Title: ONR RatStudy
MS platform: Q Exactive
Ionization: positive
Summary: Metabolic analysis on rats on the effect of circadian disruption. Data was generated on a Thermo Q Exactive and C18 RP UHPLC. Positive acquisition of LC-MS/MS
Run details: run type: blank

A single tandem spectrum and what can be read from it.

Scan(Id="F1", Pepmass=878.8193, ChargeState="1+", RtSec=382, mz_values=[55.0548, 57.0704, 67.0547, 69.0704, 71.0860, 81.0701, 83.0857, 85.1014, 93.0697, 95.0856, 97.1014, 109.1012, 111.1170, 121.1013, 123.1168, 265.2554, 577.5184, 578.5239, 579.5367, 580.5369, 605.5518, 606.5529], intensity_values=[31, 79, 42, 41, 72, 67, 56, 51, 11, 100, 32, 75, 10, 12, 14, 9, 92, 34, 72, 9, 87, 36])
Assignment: triacylglycerol; TG 52:1; C55H104O6; [M+NH4]+. Only the total of carbons and double bonds is known.
Peaks:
605.5518 = C39H73O4+
579.5367 = C37H71O4+
577.5184 = C37H69O4+
123.1168 = C9H15+
121.1013 = C9H13+
111.1170 = C8H15+
109.1012 = C8H13+
97.1014 = C7H13+
95.0856 = C7H11+
93.0697 = C7H9+
85.1014 = C6H13+
83.0857 = C6H11+
81.0701 = C6H9+
71.0860 = C5H11+
69.0704 = C5H9+
67.0547 = C5H7+
57.0704 = C4H9+
55.0548 = C4H7+
